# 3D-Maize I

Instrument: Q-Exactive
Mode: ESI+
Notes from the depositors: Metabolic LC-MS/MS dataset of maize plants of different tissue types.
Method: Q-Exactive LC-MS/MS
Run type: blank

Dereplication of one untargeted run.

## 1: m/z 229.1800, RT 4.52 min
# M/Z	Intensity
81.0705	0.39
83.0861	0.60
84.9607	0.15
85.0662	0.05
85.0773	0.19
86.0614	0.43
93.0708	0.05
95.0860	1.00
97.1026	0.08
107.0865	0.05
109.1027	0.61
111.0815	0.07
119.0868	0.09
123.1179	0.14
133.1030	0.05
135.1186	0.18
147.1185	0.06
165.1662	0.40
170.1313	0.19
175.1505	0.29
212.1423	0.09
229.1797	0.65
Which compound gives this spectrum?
Ion C13H25O3+, likely [M+H]+ of C13H24O3; structure open. Estimated probability 0.96.
Structure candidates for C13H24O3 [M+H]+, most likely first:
  12-keto tridecanoic acid, CC(=O)CCCCCCCCCCC(=O)O, p=0.19
  something else, p=0.81
Peaks:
  81.0705: C6H9+
  83.0861: C6H11+
  93.0708: C7H9+
  95.0860: C7H11+
  107.0865: C8H11+
  111.0815: C7H11O+
  119.0868: C9H11+
  123.1179: C9H15+
  229.1797: precursor

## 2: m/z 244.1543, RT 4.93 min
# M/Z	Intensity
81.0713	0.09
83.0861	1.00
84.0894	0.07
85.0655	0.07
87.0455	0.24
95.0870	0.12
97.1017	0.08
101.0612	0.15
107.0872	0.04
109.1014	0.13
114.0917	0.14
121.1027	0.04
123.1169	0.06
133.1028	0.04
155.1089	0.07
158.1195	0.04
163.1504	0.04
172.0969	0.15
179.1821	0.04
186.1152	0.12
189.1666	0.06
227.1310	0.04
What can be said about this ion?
Ion formula C12H22NO4+; adduct and structure open. Another ion of the same compound would help confirm this. Estimated probability 0.95.
Peaks:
  83.0861: C6H11+
  85.0655: C5H9O+
  97.1017: C7H13+
  109.1014: C8H13+
  121.1027: C9H13+
  123.1169: C9H15+
  172.0969: C8H14NO3+

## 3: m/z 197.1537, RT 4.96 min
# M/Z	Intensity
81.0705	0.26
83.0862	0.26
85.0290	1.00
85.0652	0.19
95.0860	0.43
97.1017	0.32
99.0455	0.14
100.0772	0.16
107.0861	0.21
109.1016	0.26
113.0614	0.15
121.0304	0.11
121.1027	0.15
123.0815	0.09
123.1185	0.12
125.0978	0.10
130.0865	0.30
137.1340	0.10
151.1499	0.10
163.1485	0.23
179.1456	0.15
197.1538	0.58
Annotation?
Ion formula C12H21O2+; adduct and structure open. Estimated probability 0.99.
Peaks:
  81.0705: C6H9+
  83.0862: C6H11+
  85.0290: C4H5O2+
  85.0652: C5H9O+
  95.0860: C7H11+
  97.1017: C7H13+
  107.0861: C8H11+
  109.1016: C8H13+
  123.0815: C8H11O+
  137.1340: C10H17+
  197.1538: precursor

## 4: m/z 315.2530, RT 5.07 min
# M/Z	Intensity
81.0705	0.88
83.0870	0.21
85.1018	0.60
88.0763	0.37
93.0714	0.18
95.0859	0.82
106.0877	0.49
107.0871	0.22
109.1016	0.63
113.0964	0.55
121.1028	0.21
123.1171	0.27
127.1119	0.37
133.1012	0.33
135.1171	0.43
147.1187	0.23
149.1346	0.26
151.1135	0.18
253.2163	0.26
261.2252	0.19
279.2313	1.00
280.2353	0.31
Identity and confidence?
Ion C18H35O4+, likely [M+H]+ of C18H34O4; structure open. Likely class: Fatty Acyls. Estimated probability 0.95.
Peaks:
  81.0705: C6H9+
  85.1018: C6H13+
  95.0859: C7H11+
  109.1016: C8H13+
  113.0964: C7H13O+
  123.1171: C9H15+
  127.1119: C8H15O+
  133.1012: C10H13+
  135.1171: C10H15+
  253.2163: C16H29O2+
  279.2313: C18H31O2+

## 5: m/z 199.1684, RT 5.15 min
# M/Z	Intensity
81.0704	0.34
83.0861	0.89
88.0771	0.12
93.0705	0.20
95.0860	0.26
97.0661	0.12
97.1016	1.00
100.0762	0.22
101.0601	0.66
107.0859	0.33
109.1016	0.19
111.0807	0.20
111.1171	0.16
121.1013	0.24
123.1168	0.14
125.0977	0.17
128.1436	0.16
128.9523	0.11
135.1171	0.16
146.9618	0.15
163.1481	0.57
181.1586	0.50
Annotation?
Ion formula C12H23O2+; adduct and structure open. Estimated probability 0.92.
Peaks:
  81.0704: C6H9+
  83.0861: C6H11+
  93.0705: C7H9+
  95.0860: C7H11+
  97.0661: C6H9O+
  97.1016: C7H13+
  101.0601: C5H9O2+
  107.0859: C8H11+
  109.1016: C8H13+
  111.0807: C7H11O+
  111.1171: C8H15+
  121.1013: C9H13+
  123.1168: C9H15+
  135.1171: C10H15+
  163.1481: C12H19+
  181.1586: C12H21O+

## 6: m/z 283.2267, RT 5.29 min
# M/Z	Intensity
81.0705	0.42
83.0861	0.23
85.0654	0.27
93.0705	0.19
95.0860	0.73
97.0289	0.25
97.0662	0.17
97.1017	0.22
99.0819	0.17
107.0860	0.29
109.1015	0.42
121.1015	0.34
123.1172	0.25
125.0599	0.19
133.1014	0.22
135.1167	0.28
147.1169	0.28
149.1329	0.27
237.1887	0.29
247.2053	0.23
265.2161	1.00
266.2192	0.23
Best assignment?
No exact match. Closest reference: FA 18:2;O ([M+H]+ 297.2424), shifted by -14.0157 (-CH2). (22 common, 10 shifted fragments) Ion C17H31O3+, neutral C17H30O3. The formula is firmer than the structure.
Peaks:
  81.0705: C6H9+
  83.0861: C6H11+
  85.0654: C5H9O+
  93.0705: C7H9+
  95.0860: C7H11+
  97.1017: C7H13+
  107.0860: C8H11+
  109.1015: C8H13+
  121.1015: C9H13+
  123.1172: C9H15+
  133.1014: C10H13+
  135.1167: C10H15+
  147.1169: C11H15+
  149.1329: C11H17+
  247.2053: C17H27O+
  265.2161: C17H29O2+

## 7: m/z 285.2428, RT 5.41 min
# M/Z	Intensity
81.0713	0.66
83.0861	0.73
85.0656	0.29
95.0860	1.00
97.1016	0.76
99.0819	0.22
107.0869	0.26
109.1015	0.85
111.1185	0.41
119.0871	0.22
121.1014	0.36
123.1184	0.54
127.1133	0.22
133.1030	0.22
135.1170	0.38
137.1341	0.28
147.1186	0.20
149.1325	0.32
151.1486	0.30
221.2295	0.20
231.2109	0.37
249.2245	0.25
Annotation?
Ion formula C17H33O3+; adduct and structure open. Estimated probability 1.00.
Peaks:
  83.0861: C6H11+
  85.0656: C5H9O+
  95.0860: C7H11+
  97.1016: C7H13+
  107.0869: C8H11+
  109.1015: C8H13+
  121.1014: C9H13+
  135.1170: C10H15+
  149.1325: C11H17+
  151.1486: C11H19+
  231.2109: C17H27+

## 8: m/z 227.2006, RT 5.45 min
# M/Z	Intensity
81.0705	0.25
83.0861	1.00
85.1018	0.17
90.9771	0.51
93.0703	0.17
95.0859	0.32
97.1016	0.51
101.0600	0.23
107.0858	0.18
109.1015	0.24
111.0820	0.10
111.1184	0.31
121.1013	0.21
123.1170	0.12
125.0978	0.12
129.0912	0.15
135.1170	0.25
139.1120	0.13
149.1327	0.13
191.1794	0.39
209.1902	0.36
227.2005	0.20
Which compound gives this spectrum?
Ion C14H27O2+, likely [M+H]+ of C14H26O2; structure open. Estimated probability 0.96.
Structure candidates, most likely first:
  delta-Tetradecalactone, CCCCCCCCCC1CCCC(=O)O1 as [M+H]+, p=0.25
  gamma-Tetradecalactone, CCCCCCCCCCC1CCC(=O)O1 as [M+H]+, p=0.07
  hydroxytetradecanoate, CCCCCCCCCCCC(O)CC(=O)O as [M+H-H2O]+, p=0.06
  something else, p=0.62
Peaks:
  81.0705: C6H9+
  83.0861: C6H11+
  85.1018: C6H13+
  93.0703: C7H9+
  95.0859: C7H11+
  97.1016: C7H13+
  101.0600: C5H9O2+
  107.0858: C8H11+
  109.1015: C8H13+
  121.1013: C9H13+
  123.1170: C9H15+
  129.0912: C7H13O2+
  139.1120: C9H15O+
  149.1327: C11H17+
  191.1794: C14H23+
  209.1902: C14H25O+
  227.2005: precursor

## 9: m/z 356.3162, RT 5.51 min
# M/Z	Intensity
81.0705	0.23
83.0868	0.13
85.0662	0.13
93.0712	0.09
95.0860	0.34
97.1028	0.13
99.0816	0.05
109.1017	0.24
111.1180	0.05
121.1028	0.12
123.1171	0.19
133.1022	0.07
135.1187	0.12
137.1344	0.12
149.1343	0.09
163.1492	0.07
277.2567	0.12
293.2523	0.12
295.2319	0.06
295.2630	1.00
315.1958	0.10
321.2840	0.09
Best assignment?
Ion formula C21H42NO3+; adduct and structure open. Estimated probability 0.97.
Peaks:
  81.0705: C6H9+
  83.0868: C6H11+
  93.0712: C7H9+
  95.0860: C7H11+
  99.0816: C6H11O+
  109.1017: C8H13+
  111.1180: C8H15+
  123.1171: C9H15+
  133.1022: C10H13+
  163.1492: C12H19+
  295.2630: C19H35O2+

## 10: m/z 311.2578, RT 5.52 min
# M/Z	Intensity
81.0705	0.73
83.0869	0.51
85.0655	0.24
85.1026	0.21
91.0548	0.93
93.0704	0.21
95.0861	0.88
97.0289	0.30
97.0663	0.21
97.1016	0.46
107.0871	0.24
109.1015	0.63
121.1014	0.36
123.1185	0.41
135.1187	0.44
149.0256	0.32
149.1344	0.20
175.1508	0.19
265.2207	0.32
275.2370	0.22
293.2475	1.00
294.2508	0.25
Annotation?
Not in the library, but it fragments like FA 20:2 offset by +1.9793 = +O -CH2. 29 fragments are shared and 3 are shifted. Ion C19H35O3+, neutral C19H34O3. The formula is firmer than the structure.
Peaks:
  81.0705: C6H9+
  85.0655: C5H9O+
  91.0548: C7H7+
  93.0704: C7H9+
  95.0861: C7H11+
  97.1016: C7H13+
  109.1015: C8H13+
  121.1014: C9H13+
  275.2370: C19H31O+
  293.2475: C19H33O2+

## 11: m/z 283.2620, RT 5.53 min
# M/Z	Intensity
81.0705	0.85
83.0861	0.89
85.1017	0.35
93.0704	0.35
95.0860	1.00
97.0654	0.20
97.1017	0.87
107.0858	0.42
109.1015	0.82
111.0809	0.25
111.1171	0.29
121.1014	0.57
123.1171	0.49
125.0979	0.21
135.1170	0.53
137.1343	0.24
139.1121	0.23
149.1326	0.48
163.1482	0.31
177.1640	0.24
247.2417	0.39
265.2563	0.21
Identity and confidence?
Ion formula C18H35O2+; adduct and structure open. Estimated probability 1.00.
Peaks:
  81.0705: C6H9+
  83.0861: C6H11+
  85.1017: C6H13+
  93.0704: C7H9+
  95.0860: C7H11+
  97.0654: C6H9O+
  97.1017: C7H13+
  107.0858: C8H11+
  109.1015: C8H13+
  111.0809: C7H11O+
  111.1171: C8H15+
  121.1014: C9H13+
  123.1171: C9H15+
  135.1170: C10H15+
  139.1121: C9H15O+
  149.1326: C11H17+
  247.2417: C18H31+

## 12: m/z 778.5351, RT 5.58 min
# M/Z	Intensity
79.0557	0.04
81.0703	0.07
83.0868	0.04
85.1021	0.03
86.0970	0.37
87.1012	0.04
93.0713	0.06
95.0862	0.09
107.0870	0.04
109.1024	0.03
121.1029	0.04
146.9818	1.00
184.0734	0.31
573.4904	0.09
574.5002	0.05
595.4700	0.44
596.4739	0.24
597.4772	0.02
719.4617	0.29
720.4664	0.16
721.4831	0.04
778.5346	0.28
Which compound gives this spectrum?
Ion C42H78NNaO8P+, likely [M+Na]+ of C42H78NO8P; structure open. Likely class: Glycerophospholipids. Estimated probability 0.95.
Peaks:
  81.0703: C6H9+
  86.0970: C5H12N+
  95.0862: C7H11+
  146.9818: C2H5NaO4P+
  719.4617: C39H69NaO8P+
  778.5346: precursor
